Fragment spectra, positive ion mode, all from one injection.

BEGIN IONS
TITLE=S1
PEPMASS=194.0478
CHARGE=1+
58.995 22 C2H3S+
60.045 8 C2H6NO+
72.044 6 C3H6NO+
74.006 9 C2H4NS+
84.044 8 C4H6NO+
85.010 7 C4H5S+
86.990 9 C3H3OS+
88.039 5 C3H6NO2+
90.055 10 C3H8NO2+
98.060 6 C5H8NO+ (CH4O3S lost)
98.096 7 C6H12N+ (O4S lost)
100.021 81 C4H6NS+ (C2H6O4 lost)
102.037 10 C4H8NS+ (C2H4O4 lost)
105.000 8 C3H5O2S+ (C3H7NO2 lost)
112.021 60 C5H6NS+ (CH6O4 lost)
118.032 5 C4H8NOS+ (C2H4O3 lost)
120.081 10
130.032 57 C5H8NOS+ (CH2O2 + H2O lost)
146.027 74 C5H8NO2S+ (CH4O2 lost)
148.022 12
148.042 14 C5H10NO2S+ (CH2O2 lost)
148.075 16
152.070 10
158.027 100 C6H8NO2S+ (2 H2O lost)
166.085 5
176.037 17 C6H10NO3S+ (H2O lost)
176.070 7
194.048 17 C6H12NO4S+ (precursor)
END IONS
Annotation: C6H12NO4S+; most likely C6H11NO4S as [M+H]+. No structure assigned. Likely class: Carboxylic acids and derivatives. (p = 0.91). RT 22 s.
Ranked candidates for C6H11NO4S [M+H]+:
  2-(1,2-dihydroxyethyl)-1,3-thiazolidine-4-carboxylic acid, O=C(O)C1CSC(C(O)CO)N1, p=0.15
  something else, p=0.85

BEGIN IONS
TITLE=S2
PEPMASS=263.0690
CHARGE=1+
58.995 5 C2H3S+
76.021 7 C2H6NS+
80.049 22 C5H6N+
84.044 14 C4H6NO+
85.028 21 C4H5O2+
97.010 9 C5H5S+
114.037 16 C5H8NS+
116.016 10 C4H6NOS+
132.076 7
142.032 100 C6H8NOS+
160.042 12 C6H10NO2S+
164.930 6
170.027 25 C7H8NO2S+ (C2H7NO3 lost)
199.053 6 C8H11N2O2S+ (CH2O2 + H2O lost)
227.048 4 C9H11N2O3S+ (2 H2O lost)
245.058 14 C9H13N2O4S+ (H2O lost)
263.069 33 C9H15N2O5S+ (precursor)
END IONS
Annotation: The ion is C9H15N2O5S+. Likely class: Carboxylic acids and derivatives. (p = 0.99). RT 32 s.
Ranked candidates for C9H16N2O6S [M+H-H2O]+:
  O=C(O)CCC(O)NC(CS)C(=O)NCC(=O)O (in silico), p=0.16
  something else, p=0.84

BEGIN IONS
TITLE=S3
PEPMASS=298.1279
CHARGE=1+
69.033 6 C4H5O+
69.070 5 C5H9+
70.065 6 C4H8N+
85.028 7 C4H5O2+
86.096 5 C5H12N+
87.031 15
91.054 26 C7H7+
103.054 9 C8H7+
105.070 8 C8H9+
107.049 5 C7H7O+
112.039 4 C5H6NO2+
120.080 39 C8H10N+
130.065 21 C9H8N+
131.057 16
132.080 23 C9H10N+
136.061 77
144.080 11 C10H10N+
156.080 16 C11H10N+
162.091 6 C10H12NO+
166.072 5
198.091 9 C13H12NO+
216.101 11 C13H14NO2+ (CH6O4 lost)
234.112 58 C13H16NO3+ (CH2O2 + H2O lost)
248.245 5
252.123 10 C13H18NO4+ (CH2O2 lost)
262.107 56 C14H16NO4+ (2 H2O lost)
280.117 100 C14H18NO5+ (H2O lost)
298.128 4 C14H20NO6+ (precursor)
END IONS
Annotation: C14H20NO6+; most likely C14H19NO6 as [M+H]+. No structure assigned. Likely class: Carboxylic acids and derivatives. (p = 0.95). RT 41 s.
Ranked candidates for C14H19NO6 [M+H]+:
  O=C(O)C(Cc1ccccc1)NCC(=O)C(O)C(O)CO, p=0.17
  O=C(O)C(Cc1ccccc1)NCC1(O)OCC(O)C1O, p=0.14
  something else, p=0.69

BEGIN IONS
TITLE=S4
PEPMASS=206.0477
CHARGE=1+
56.050 5 C3H6N+
58.995 35 C2H3S+
60.045 14 C2H6NO+
72.081 7 C4H10N+
74.060 8 C3H8NO+
81.033 18 C5H5O+
84.044 7 C4H6NO+
84.081 7 C5H10N+
85.028 17 C4H5O2+
86.060 8 C4H8NO+
86.096 16 C5H12N+
86.990 20 C3H3OS+
87.032 6
88.039 23 C3H6NO2+
100.021 33 C4H6NS+
104.070 6 C4H10NO2+
114.037 6 C5H8NS+ (C2H4O4 lost)
117.037 7 C5H9OS+ (C2H3NO3 lost)
119.016 31 C4H7O2S+ (C3H5NO2 lost)
121.064 9
142.032 19 C6H8NOS+ (CH2O2 + H2O lost)
146.027 18 C5H8NO2S+ (C2H4O2 lost)
146.981 36
160.042 100 C6H10NO2S+ (CH2O2 lost)
160.074 6
160.111 6
188.091 13
206.050 24 C7H12NO4S+ (precursor)
END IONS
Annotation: C7H12NO4S+; most likely C7H11NO4S as [M+H]+. No structure assigned. Likely class: Carboxylic acids and derivatives. (p = 0.92). RT 36 s.

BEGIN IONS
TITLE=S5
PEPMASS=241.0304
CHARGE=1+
58.065 69
61.040 36
70.065 23
74.006 46 C2H4NS+
74.023 81 C2H4NO2+
81.070 7
84.044 16
84.081 43
86.096 6
95.060 7
110.071 6
112.087 14
116.070 7
120.011 100 C3H6NO2S+
122.027 45 C3H8NO2S+
123.053 6
128.031 9
128.107 18
142.948 11
151.983 92 C3H6NO2S2+ (C3H7NO2 lost)
153.999 8 C3H8NO2S2+ (C3H5NO2 lost)
167.002 5
177.998 6 C5H8NO2S2+ (CH5NO2 lost)
180.904 6
195.025 10 C5H11N2O2S2+ (CH2O2 lost)
196.096 25
198.983 7
241.031 60 C6H13N2O4S2+ (precursor)
END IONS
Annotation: Formula C6H12N2O4S2, ion [M+H]+. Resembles Cystine (NC(CSSCC(N)C(=O)O)C(=O)O) but not peak for peak; possibly an isomer. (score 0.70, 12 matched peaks). RT 23 s.

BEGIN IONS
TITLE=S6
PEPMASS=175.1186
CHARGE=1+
55.054 6 C4H7+
56.965 4
60.056 44
70.065 100 C4H8N+
72.081 41 C4H10N+
87.044 5 C4H7O2+ (C2H8N4 lost)
88.021 6
91.054 5
92.900 17
104.070 6 C4H10NO2+ (C2H5N3 lost)
113.059 4
116.070 39 C5H10NO2+ (CH5N3 lost)
130.032 5
130.065 5
130.097 18 C5H12N3O+ (CH3NO lost)
133.927 19
151.937 18
158.092 11 C6H12N3O2+ (NH3 lost)
175.119 57 C6H15N4O2+ (precursor)
END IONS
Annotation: The ion is C6H15N4O2+. Likely class: Carboxylic acids and derivatives. Possibly formed in the source. (p = 1.00). RT 48 s.

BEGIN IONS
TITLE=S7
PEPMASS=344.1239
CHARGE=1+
56.049 1 C3H6N+
60.044 3 C2H6NO+
70.065 24 C4H8N+
71.068 2
72.081 8 C4H10N+
74.060 1 C3H8NO+
84.044 6 C4H6NO+
84.081 6 C5H10N+
86.096 10 C5H12N+
98.060 1 C5H8NO+
102.055 1 C4H8NO2+
110.071 4 C5H8N3+
114.066 1 C4H8N3O+
116.070 7 C5H10NO2+
129.102 4 C6H13N2O+
136.062 1
231.096 1 C9H15N2O5+
300.097 3 C10H19N3NaO4S+ (C2H4O lost)
326.114 3 C12H21N3NaO4S+ (H2O lost)
344.124 100 C12H23N3NaO5S+ (precursor)
END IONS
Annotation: C12H23N3NaO5S+; most likely C12H23N3O5S as [M+Na]+. No structure assigned. Another ion of the same compound would help confirm this. (p = 0.92). RT 75 s.

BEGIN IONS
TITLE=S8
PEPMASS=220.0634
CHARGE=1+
56.050 5 C3H6N+
58.995 27 C2H3S+
80.049 19 C5H6N+
84.044 40 C4H6NO+
85.028 25 C4H5O2+
86.990 14 C3H3OS+
87.044 8 C4H7O2+
90.055 16 C3H8NO2+
97.010 5 C5H5S+
98.990 6 C4H3OS+
102.055 10 C4H8NO2+
114.037 14 C5H8NS+
119.016 11 C4H7O2S+
136.042 7 C4H10NO2S+ (C4H4O2 lost)
142.032 100 C6H8NOS+ (C2H6O3 lost)
160.042 4 C6H10NO2S+ (C2H4O2 lost)
170.027 10 C7H8NO2S+ (CH6O2 lost)
196.931 5
202.053 12 C8H12NO3S+ (H2O lost)
202.107 5
203.037 15 C8H11O4S+ (NH3 lost)
220.063 47 C8H14NO4S+ (precursor)
END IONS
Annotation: Tentative composition C8H14NO4S+. (p = 0.89). RT 79 s.
Ranked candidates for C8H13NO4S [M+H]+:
  COC(=O)C1CSC(CCC(=O)O)N1 (in silico), p=0.15
  something else, p=0.85

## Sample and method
Species: Mus musculus
Instrument: Q Exactive
Time: 12 days
Material: stomach tissue
Method: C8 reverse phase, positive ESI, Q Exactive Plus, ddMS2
Stomach position: right
Health: uninfected
Project: Mice GIMap Stomach Positive
MassIVE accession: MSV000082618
